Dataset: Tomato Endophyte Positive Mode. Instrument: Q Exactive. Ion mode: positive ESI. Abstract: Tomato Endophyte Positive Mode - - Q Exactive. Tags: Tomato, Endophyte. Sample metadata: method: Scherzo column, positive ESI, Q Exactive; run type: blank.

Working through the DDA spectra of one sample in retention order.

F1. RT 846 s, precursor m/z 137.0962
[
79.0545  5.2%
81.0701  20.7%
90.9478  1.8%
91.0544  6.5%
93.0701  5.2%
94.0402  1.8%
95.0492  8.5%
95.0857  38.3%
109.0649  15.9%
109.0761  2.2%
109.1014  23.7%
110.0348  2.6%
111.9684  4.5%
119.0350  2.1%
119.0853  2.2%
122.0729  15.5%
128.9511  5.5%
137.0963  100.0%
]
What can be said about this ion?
Ion formula C9H13O+; adduct and structure open.
Annotated peaks: 137.0963: C9H13O+ (precursor) | 122.0729: C8H10O+• | 119.0853: C9H11+ | 109.1014: C8H13+ | 109.0649: C7H9O+ | 95.0857: C7H11+ | 95.0492: C6H7O+ | 93.0701: C7H9+ | 91.0544: C7H7+ | 81.0701: C6H9+ | 79.0545: C6H7+
Chance of each structure for C9H12O [M+H]+: 4-Ethyl-2-methylphenol, CCc1ccc(O)c(C)c1, p=0.05 | 2-Ethyl-6-methylphenol, CCc1cccc(C)c1O, p=0.04 | Cc1ccc(C(C)O)cc1, p=0.04 | 2-Ethyl-4-methylphenol, CCc1cc(C)ccc1O, p=0.03 | none of these, p=0.84

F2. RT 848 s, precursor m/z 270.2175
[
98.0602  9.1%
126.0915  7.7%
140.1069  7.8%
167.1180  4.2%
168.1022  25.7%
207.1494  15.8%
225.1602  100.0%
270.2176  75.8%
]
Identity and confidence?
C14H28N3O2+; most likely C14H27N3O2 as [M+H]+. No structure assigned.
Annotated peaks: 270.2176: C14H28N3O2+ (precursor) | 225.1602: C12H21N2O2+ | 207.1494: C12H19N2O+ | 168.1022: C9H14NO2+ | 167.1180: C9H15N2O+ | 140.1069: C8H14NO+ | 126.0915: C7H12NO+ | 98.0602: C5H8NO+

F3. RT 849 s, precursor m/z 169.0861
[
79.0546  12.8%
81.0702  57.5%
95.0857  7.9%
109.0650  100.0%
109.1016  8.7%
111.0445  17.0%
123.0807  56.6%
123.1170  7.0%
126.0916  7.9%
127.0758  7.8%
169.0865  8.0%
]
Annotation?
C9H13O3+; most likely C9H12O3 as [M+H]+. No structure assigned.
Annotated peaks: 169.0865: C9H13O3+ (precursor) | 127.0758: C7H11O2+ | 123.0807: C8H11O+ | 111.0445: C6H7O2+ | 109.0650: C7H9O+ | 95.0857: C7H11+ | 81.0702: C6H9+ | 79.0546: C6H7+
Chance of each structure for C9H12O3 [M+H]+: 3-methyl-2-(3-oxobutyl)-2H-furan-5-one, CC(=O)CCC1OC(=O)C=C1C, p=0.40 | 3,5-dimethyl-5-(2-oxopropyl)furan-2-one, CC(=O)CC1(C)C=C(C)C(=O)O1, p=0.10 | CC(=O)CCC1=C(C)COC1=O (in silico), p=0.05 | none of these, p=0.45

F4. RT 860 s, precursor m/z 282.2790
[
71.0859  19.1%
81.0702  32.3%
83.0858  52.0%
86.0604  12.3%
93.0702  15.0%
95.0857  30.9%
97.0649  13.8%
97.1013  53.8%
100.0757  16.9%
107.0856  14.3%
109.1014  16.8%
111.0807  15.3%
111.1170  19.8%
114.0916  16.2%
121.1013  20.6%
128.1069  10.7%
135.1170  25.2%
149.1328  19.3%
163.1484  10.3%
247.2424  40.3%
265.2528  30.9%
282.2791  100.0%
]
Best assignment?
Ion formula C18H36NO+; adduct and structure open. Class: Fatty Acyls. Possibly formed in the source.
Annotated peaks: 282.2791: C18H36NO+ (precursor) | 265.2528: C18H33O+ | 247.2424: C18H31+ | 149.1328: C11H17+ | 135.1170: C10H15+ | 128.1069: C7H14NO+ | 121.1013: C9H13+ | 114.0916: C6H12NO+ | 111.1170: C8H15+ | 111.0807: C7H11O+ | 109.1014: C8H13+ | 107.0856: C8H11+ | 100.0757: C5H10NO+ | 97.1013: C7H13+ | 97.0649: C6H9O+ | 95.0857: C7H11+ | 93.0702: C7H9+ | 86.0604: C4H8NO+ | 83.0858: C6H11+ | 81.0702: C6H9+ | 71.0859: C5H11+

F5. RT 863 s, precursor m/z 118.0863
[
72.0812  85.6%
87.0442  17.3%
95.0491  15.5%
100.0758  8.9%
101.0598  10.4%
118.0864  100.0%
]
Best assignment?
Ion formula C5H12NO2+; adduct and structure open. Class: Carboxylic acids and derivatives.
Annotated peaks: 118.0864: C5H12NO2+ (precursor) | 101.0598: C5H9O2+ | 100.0758: C5H10NO+ | 87.0442: C4H7O2+ | 72.0812: C4H10N+

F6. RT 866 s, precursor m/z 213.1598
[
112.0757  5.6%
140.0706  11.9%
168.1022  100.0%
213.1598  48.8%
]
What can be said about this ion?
C11H21N2O2+; most likely C11H20N2O2 as [M+H]+. No structure assigned.
Annotated peaks: 213.1598: C11H21N2O2+ (precursor) | 168.1022: C9H14NO2+ | 140.0706: C7H10NO2+ | 112.0757: C6H10NO+

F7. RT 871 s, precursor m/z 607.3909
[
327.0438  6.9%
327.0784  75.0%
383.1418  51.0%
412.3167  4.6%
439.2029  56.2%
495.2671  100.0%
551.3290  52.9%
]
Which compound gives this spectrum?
C38H56O4P+; most likely C38H55O4P as [M+H]+. No structure assigned. Class: Organic phosphoric acids and derivatives.
Annotated peaks: 551.3290: C34H48O4P+ | 495.2671: C30H40O4P+ | 439.2029: C26H32O4P+ | 383.1418: C22H24O4P+ | 327.0784: C18H16O4P+
Chance of each structure for C38H55O4P [M+H]+: CC(C)(C)c1ccc(OP(=O)(Oc2ccc(C(C)(C)C)cc2C(C)(C)C)Oc2ccc(C(C)(C)C)cc2C(C)(C)C)cc1 (in silico), p=0.15 | (2-tert-butylphenyl) bis(2,4-ditert-butylphenyl) phosphate, CC(C)(C)c1ccc(OP(=O)(Oc2ccccc2C(C)(C)C)Oc2ccc(C(C)(C)C)cc2C(C)(C)C)c(C(C)(C)C)c1, p=0.14 | none of these, p=0.71

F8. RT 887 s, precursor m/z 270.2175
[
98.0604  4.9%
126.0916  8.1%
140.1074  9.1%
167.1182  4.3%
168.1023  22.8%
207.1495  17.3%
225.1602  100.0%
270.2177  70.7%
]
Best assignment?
C14H28N3O2+; most likely C14H27N3O2 as [M+H]+. No structure assigned.
Annotated peaks: 270.2177: C14H28N3O2+ (precursor) | 225.1602: C12H21N2O2+ | 207.1495: C12H19N2O+ | 168.1023: C9H14NO2+ | 167.1182: C9H15N2O+ | 140.1074: C8H14NO+ | 126.0916: C7H12NO+ | 98.0604: C5H8NO+

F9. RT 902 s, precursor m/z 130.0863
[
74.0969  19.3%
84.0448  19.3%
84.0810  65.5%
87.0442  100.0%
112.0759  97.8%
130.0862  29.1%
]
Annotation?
C6H12NO2+; most likely C6H11NO2 as [M+H]+. No structure assigned.
Annotated peaks: 130.0862: C6H12NO2+ (precursor) | 112.0759: C6H10NO+ | 87.0442: C4H7O2+ | 84.0810: C5H10N+ | 84.0448: C4H6NO+ | 74.0969: C4H12N+

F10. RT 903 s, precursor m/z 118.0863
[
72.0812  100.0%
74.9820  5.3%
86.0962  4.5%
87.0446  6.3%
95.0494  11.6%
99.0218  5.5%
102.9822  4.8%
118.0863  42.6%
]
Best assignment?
Ion formula C5H12NO2+; adduct and structure open. Class: Carboxylic acids and derivatives.
Annotated peaks: 118.0863: C5H12NO2+ (precursor) | 87.0446: C4H7O2+ | 72.0812: C4H10N+

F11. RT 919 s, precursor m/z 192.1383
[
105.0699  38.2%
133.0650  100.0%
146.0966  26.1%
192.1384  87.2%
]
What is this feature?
Ion formula C12H18NO+; adduct and structure open.
Annotated peaks: 192.1384: C12H18NO+ (precursor) | 146.0966: C10H12N+ | 133.0650: C9H9O+ | 105.0699: C8H9+

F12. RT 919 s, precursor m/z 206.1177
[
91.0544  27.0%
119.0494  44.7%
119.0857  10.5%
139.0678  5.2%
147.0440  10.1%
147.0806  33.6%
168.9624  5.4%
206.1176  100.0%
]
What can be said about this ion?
Ion formula C12H16NO2+; adduct and structure open.
Annotated peaks: 206.1176: C12H16NO2+ (precursor) | 147.0806: C10H11O+ | 147.0440: C9H7O2+ | 119.0857: C9H11+ | 119.0494: C8H7O+ | 91.0544: C7H7+

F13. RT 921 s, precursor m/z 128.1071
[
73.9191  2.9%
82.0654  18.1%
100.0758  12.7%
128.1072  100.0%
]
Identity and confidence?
C7H14NO+; most likely C7H13NO as [M+H]+. No structure assigned.
Annotated peaks: 128.1072: C7H14NO+ (precursor) | 100.0758: C5H10NO+ | 82.0654: C5H8N+

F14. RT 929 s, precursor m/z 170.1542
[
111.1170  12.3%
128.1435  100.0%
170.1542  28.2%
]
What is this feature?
C10H20NO+; most likely C10H19NO as [M+H]+. No structure assigned.
Annotated peaks: 170.1542: C10H20NO+ (precursor) | 128.1435: C8H18N+ | 111.1170: C8H15+

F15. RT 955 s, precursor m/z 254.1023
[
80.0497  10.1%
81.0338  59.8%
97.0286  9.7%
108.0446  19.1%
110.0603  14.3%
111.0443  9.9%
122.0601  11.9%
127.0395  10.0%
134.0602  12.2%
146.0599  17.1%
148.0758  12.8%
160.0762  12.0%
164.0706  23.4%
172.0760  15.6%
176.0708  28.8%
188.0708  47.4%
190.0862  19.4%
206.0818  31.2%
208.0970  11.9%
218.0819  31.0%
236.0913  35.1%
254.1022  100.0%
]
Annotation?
Ion formula C12H16NO5+; adduct and structure open.
Annotated peaks: 254.1022: C12H16NO5+ (precursor) | 236.0913: C12H14NO4+ | 218.0819: C12H12NO3+ | 208.0970: C11H14NO3+ | 206.0818: C11H12NO3+ | 190.0862: C11H12NO2+ | 188.0708: C11H10NO2+ | 176.0708: C10H10NO2+ | 172.0760: C11H10NO+ | 164.0706: C9H10NO2+ | 160.0762: C10H10NO+ | 148.0758: C9H10NO+ | 146.0599: C9H8NO+ | 134.0602: C8H8NO+ | 127.0395: C6H7O3+ | 122.0601: C7H8NO+ | 111.0443: C6H7O2+ | 110.0603: C6H8NO+ | 108.0446: C6H6NO+ | 97.0286: C5H5O2+ | 81.0338: C5H5O+ | 80.0497: C5H6N+
Chance of each structure for C12H15NO5 [M+H]+: O=Cc1ccc2n1CC1(CC(O)C(CO)O1)OC2, p=0.16 | O=Cc1ccc2n1CC1(CC(O)C(O)CO1)OC2, p=0.15 | O=Cc1ccc2n1CC1(CC2)OC(O)C(CO)O1, p=0.05 | none of these, p=0.64
